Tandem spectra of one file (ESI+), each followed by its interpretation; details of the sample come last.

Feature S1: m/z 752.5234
{"data": [[146.982, 100, "C2H5NaO4P+"], [184.074, 9], [237.222, 4, "C16H29O+"], [439.224, 5, "C21H37NaO6P+"], [547.474, 41, "C35H63O4+"], [569.456, 71], [693.449, 25, "C37H67NaO8P+ (loss of C3H9N)"], [752.523, 10, "precursor"]]}
-> Likely formula C40H76NO8P ([M+Na]+, ion C40H76NNaO8P+). Class: Glycerophospholipids. Observed at 16.7 min.

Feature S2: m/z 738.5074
{"data": [[120.967, 31], [145.999, 4, "C2H6NNaO3P+"], [164.009, 100, "C2H8NNaO4P+"], [184.074, 20], [413.209, 5, "C19H35NaO6P+"], [575.507, 57, "C37H67O4+"], [597.489, 89], [695.466, 46, "C37H69NaO8P+ (loss of C2H5N)"], [738.509, 27, "precursor"]]}
-> Ion formula C39H74NNaO8P+; adduct and structure open. Class: Glycerophospholipids. Observed at 19.3 min.

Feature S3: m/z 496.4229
{"data": [[97.102, 6, "C7H13+"], [104.108, 12], [111.118, 5, "C8H15+"], [117.092, 4, "C6H13O2+"], [133.087, 100], [177.113, 33], [184.075, 14], [195.125, 5, "C8H19O5+"], [239.151, 6, "C10H23O6+"], [283.177, 18, "C12H27O7+"], [285.282, 6], [435.228, 6], [479.402, 6]]}
-> Likely formula C26H54O7 ([M+NH4]+, ion C26H58NO7+). Class: Organooxygen compounds. Observed at 9.1 min.
Candidates for C26H54O7 [M+NH4]+, with the chance of each: 3,6,9,12,15,18-Hexaoxadotriacontan-1-ol, CCCCCCCCCCCCCCOCCOCCOCCOCCOCCOCCO 0.41; CCCCCCCCCCCCC(C)OCCOCCOCCOCCOCCOCCO (in silico) 0.07; not listed 0.52

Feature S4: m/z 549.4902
{"data": [[93.070, 5, "C7H9+"], [95.086, 39, "C7H11+"], [97.102, 21, "C7H13+"], [107.086, 5, "C8H11+"], [109.102, 24, "C8H13+"], [111.117, 10, "C8H15+"], [121.102, 18, "C9H13+"], [123.117, 17, "C9H15+"], [135.117, 15, "C10H15+"], [137.133, 10, "C10H17+"], [149.133, 7, "C11H17+"], [151.148, 3, "C11H19+"], [211.207, 3, "C14H27O+"], [219.212, 7, "C16H27+"], [237.222, 17, "C16H29O+"], [239.238, 13, "C16H31O+"], [265.253, 3, "C18H33O+"], [549.490, 100, "precursor"]]}
-> Likely formula C35H66O5 ([M+H-H2O]+, ion C35H65O4+). Class: Glycerolipids. Observed at 14.8 min.

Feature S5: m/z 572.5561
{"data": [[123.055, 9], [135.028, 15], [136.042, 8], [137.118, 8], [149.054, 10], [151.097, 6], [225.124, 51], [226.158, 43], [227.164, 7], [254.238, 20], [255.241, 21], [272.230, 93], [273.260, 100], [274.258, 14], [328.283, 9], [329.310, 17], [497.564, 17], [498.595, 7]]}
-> No annotation. Observed at 16.2 min.

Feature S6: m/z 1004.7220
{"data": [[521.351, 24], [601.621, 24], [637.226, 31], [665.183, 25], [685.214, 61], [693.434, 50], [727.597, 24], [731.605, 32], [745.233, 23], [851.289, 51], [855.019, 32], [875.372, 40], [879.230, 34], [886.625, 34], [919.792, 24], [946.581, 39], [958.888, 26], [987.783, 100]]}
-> Unknown. Observed at 13.1 min.

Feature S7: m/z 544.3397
{"data": [[146.982, 100, "C2H5NaO4P+"], [339.291, 53, "C21H39O3+"], [361.273, 6, "C21H38NaO3+"], [485.266, 88, "C23H43NaO7P+ (loss of C3H9N)"], [544.340, 19, "precursor"]]}
-> Likely formula C26H52NO7P ([M+Na]+, ion C26H52NNaO7P+). Class: Glycerophospholipids. Observed at 7.7 min.

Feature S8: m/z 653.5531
{"data": [[91.055, 30, "C7H7+"], [93.070, 28, "C7H9+"], [95.086, 51, "C7H11+"], [97.102, 18, "C7H13+"], [105.070, 21, "C8H9+"], [107.086, 15, "C8H11+"], [109.102, 33, "C8H13+"], [117.070, 17, "C9H9+"], [119.086, 25, "C9H11+"], [121.102, 15, "C9H13+"], [123.117, 14, "C9H15+"], [131.086, 30, "C10H11+"], [133.102, 16, "C10H13+"], [145.102, 19, "C11H13+"], [159.118, 12, "C12H15+"], [201.165, 11, "C15H21+"], [528.478, 21], [653.554, 100, "precursor"]]}
-> Ion formula C43H73O4+; adduct and structure open. Class: Glycerolipids. Observed at 17.4 min.

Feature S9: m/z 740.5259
{"data": [[91.055, 5, "C7H7+"], [95.086, 12, "C7H11+"], [109.102, 6, "C8H13+"], [119.086, 8, "C9H11+"], [120.967, 29], [133.102, 5, "C10H13+"], [164.009, 52], [184.074, 67, "C5H15NO4P+"], [203.180, 11, "C15H23+"], [239.238, 9, "C16H31O+"], [313.275, 64, "C19H37O3+"], [330.280, 6, "C22H36NO+"], [576.510, 24], [577.513, 19], [598.492, 26], [599.504, 100, "C39H67O4+"], [696.468, 6], [697.471, 5]]}
-> Ion formula C41H75NO8P+; adduct and structure open. Class: Glycerophospholipids. Observed at 19.3 min.

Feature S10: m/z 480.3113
{"data": [[104.108, 30, "C5H14NO+"], [155.011, 4, "C3H8O5P+"], [181.027, 7, "C5H10O5P+"], [184.074, 11, "C5H15NO4P+"], [240.101, 13, "C8H19NO5P+"], [308.297, 7, "C20H38NO+"], [339.291, 100, "C21H39O3+"]]}
-> Ion formula C23H47NO7P+; adduct and structure open. Class: Glycerophospholipids. Observed at 8.1 min.

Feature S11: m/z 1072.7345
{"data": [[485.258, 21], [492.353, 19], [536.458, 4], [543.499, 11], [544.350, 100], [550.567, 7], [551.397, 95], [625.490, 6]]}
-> Unknown. Observed at 8.0 min.

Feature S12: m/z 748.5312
{"data": [[146.982, 4], [184.074, 100, "C5H15NO4P+"], [185.078, 24], [186.079, 11], [359.260, 7, "C23H35O3+"]]}
-> Ion formula C43H75NO7P+; adduct and structure open. Class: Glycerophospholipids. Observed at 19.2 min.

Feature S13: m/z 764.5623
{"data": [[184.075, 100, "C5H15NO4P+"], [524.398, 10], [579.615, 4], [623.607, 21]]}
-> Lipid: PC O-36:6 (C44H78NO7P, [M+H]+). Observed at 18.6 min.

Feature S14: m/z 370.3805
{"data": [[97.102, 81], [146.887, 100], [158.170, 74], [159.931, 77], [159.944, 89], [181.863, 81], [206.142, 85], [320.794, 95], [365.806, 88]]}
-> Unknown. Observed at 13.6 min.

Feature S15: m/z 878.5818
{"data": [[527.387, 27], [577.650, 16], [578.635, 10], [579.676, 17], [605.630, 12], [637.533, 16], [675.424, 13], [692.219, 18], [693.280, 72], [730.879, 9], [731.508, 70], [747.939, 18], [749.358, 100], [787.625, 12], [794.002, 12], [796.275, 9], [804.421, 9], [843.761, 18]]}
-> Unknown. Observed at 10.3 min.

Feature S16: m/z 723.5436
{"data": [[146.983, 15, "C2H5NaO4P+"], [540.478, 100], [664.472, 45, "C36H68NNaO6P+ (loss of C3H9N)"], [723.545, 5, "precursor"]]}
-> Lipid SM 34:2;O2 (C39H77N2O6P, [M+Na]+); chains and positions are not fixed. Observed at 16.5 min.

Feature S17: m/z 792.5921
{"data": [[184.073, 80, "C5H15NO4P+"], [607.656, 12], [651.609, 100, "C45H79O2+"]]}
-> ether phosphatidylcholine; PC O-38:6; C46H82NO7P; [M+H]+. Observed at 19.7 min.

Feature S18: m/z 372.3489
{"data": [[311.296, 47, "C20H39O2+ (loss of C2H7NO)"], [312.328, 5, "C20H42NO+ (loss of C2H4O2)"], [324.329, 4], [354.339, 6, "C22H44NO2+ (loss of H2O)"], [372.349, 100, "precursor"]]}
-> Likely formula C22H45NO3 ([M+H]+, ion C22H46NO3+). Observed at 11.0 min.
Candidates for C22H45NO3 [M+H]+, with the chance of each: N,N-bis(2-hydroxyethyl)octadecanamide, CCCCCCCCCCCCCCCCCC(=O)N(CCO)CCO 0.17; 2-(2-hydroxyethylamino)ethyl octadecanoate, CCCCCCCCCCCCCCCCCC(=O)OCCNCCO 0.07; not listed 0.76

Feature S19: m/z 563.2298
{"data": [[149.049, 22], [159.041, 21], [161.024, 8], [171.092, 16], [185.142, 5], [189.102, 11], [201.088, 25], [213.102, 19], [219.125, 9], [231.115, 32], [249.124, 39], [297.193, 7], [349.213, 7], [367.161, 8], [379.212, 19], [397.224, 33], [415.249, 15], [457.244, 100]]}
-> Not annotated. Observed at 19.0 min.

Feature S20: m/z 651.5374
{"data": [[91.055, 43, "C7H7+"], [93.070, 35, "C7H9+"], [95.086, 63, "C7H11+"], [97.102, 22, "C7H13+"], [105.070, 31, "C8H9+"], [107.086, 21, "C8H11+"], [109.102, 36, "C8H13+"], [117.070, 25, "C9H9+"], [119.086, 33, "C9H11+"], [121.102, 15, "C9H13+"], [123.117, 16, "C9H15+"], [129.071, 13, "C10H9+"], [131.086, 40, "C10H11+"], [133.102, 21, "C10H13+"], [145.102, 22, "C11H13+"], [159.118, 15, "C12H15+"], [341.306, 16, "C21H41O3+"], [651.537, 100, "precursor"]]}
-> Likely formula C43H72O5 ([M+H-H2O]+, ion C43H71O4+). Class: Glycerolipids. Observed at 16.9 min.

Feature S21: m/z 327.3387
{"data": [[296.296, 56, "C19H38NO+ (loss of CH5N)"], [310.312, 12, "C20H40NO+ (loss of NH3)"], [327.339, 100, "precursor"]]}
-> Likely formula C20H42N2O ([M+H]+, ion C20H43N2O+). Observed at 9.0 min.
Candidates for C20H42N2O [M+H]+, with the chance of each: N-[3-(methylamino)propyl]hexadecanamide, CCCCCCCCCCCCCCCC(=O)NCCCNC 0.29; not listed 0.71

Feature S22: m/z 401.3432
{"data": [[95.086, 6, "C7H11+"], [175.113, 10, "C12H15O+"], [177.128, 4, "C12H17O+"], [365.324, 7], [383.333, 100, "C27H43O+ (loss of H2O)"], [401.342, 51, "precursor"]]}
-> Ion formula C27H45O2+; adduct and structure open. Class: Steroids and steroid derivatives. Observed at 11.4 min.

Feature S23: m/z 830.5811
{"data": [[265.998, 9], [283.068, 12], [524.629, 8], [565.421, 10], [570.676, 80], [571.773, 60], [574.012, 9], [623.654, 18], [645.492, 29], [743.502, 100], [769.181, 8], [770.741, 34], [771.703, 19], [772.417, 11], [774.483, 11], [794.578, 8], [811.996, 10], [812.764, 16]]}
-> Unassigned. Observed at 15.7 min.

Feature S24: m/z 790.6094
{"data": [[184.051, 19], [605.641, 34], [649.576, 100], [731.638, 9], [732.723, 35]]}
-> No confident match or formula. Observed at 18.8 min.

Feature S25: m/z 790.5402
{"data": [[91.055, 9, "C7H7+"], [93.070, 8, "C7H9+"], [95.086, 13, "C7H11+"], [97.102, 6, "C7H13+"], [105.070, 5, "C8H9+"], [107.086, 5, "C8H11+"], [109.102, 6, "C8H13+"], [117.070, 5, "C9H9+"], [119.086, 6, "C9H11+"], [121.102, 8, "C9H13+"], [131.086, 9, "C10H11+"], [135.117, 6, "C10H15+"], [145.102, 5, "C11H13+"], [184.074, 12, "C5H15NO4P+"], [265.254, 10, "C18H33O+"], [339.291, 10, "C21H39O3+"], [354.281, 6, "C24H36NO+"], [649.522, 100, "C43H69O4+"]]}
-> Ion formula C45H77NO8P+; adduct and structure open. Class: Glycerophospholipids. Observed at 19.0 min.

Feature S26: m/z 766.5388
{"data": [[146.983, 100, "C2H5NaO4P+"], [184.074, 8], [561.491, 42, "C36H65O4+"], [583.473, 71], [707.466, 24, "C38H69NaO8P+ (loss of C3H9N)"], [766.542, 9, "precursor"]]}
-> Likely formula C41H78NO8P ([M+Na]+, ion C41H78NNaO8P+). Class: Glycerophospholipids. Observed at 17.9 min.

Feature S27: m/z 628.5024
{"data": [[97.102, 7, "C7H13+"], [99.118, 5, "C7H15+"], [111.118, 4, "C8H15+"], [117.091, 11, "C6H13O2+"], [131.071, 5, "C6H11O3+"], [133.087, 100, "C6H13O3+"], [135.103, 4], [175.098, 5, "C8H15O4+"], [177.113, 33, "C8H17O4+"], [525.230, 6]]}
-> Likely formula C32H66O10 ([M+NH4]+, ion C32H70NO10+). Class: Organooxygen compounds. Observed at 8.6 min.
Candidates for C32H66O10 [M+NH4]+, with the chance of each: CCCCCCCCCCCCCCOCCOCCOCCOCCOCCOCCOCCOCCOCCO 0.50; not listed 0.50

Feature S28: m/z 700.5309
{"data": [[292.301, 11, "C20H38N+"], [311.259, 100, "C19H35O3+"], [390.278, 13, "C20H41NO4P+"]]}
-> Ion formula C39H75NO7P+; adduct and structure open. Class: Glycerophospholipids. Observed at 20.3 min.

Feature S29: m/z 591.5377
{"data": [[93.070, 3, "C7H9+"], [95.086, 40, "C7H11+"], [97.102, 23, "C7H13+"], [107.086, 5, "C8H11+"], [109.102, 25, "C8H13+"], [111.117, 11, "C8H15+"], [121.102, 16, "C9H13+"], [123.117, 14, "C9H15+"], [135.117, 14, "C10H15+"], [137.133, 7, "C10H17+"], [149.133, 7, "C11H17+"], [151.149, 5, "C11H19+"], [163.149, 3, "C12H19+"], [247.243, 5, "C18H31+"], [251.239, 6, "C17H31O+"], [253.254, 7, "C17H33O+"], [265.254, 10, "C18H33O+"], [591.538, 100, "precursor"]]}
-> Ion formula C38H71O4+; adduct and structure open. Class: Glycerolipids. Observed at 18.0 min.

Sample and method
Sample origin: Homo sapiens
Acquired on: LTQ Orbitrap Velos
Study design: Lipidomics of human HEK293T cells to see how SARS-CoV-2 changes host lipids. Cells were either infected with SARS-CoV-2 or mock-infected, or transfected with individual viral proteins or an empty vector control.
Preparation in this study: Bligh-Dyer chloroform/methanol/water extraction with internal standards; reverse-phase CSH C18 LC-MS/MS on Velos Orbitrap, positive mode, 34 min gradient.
Run details: strain: HEK293T; material: cells; treatment: viral protein NSP12 plasmid; time: 48 h
Project: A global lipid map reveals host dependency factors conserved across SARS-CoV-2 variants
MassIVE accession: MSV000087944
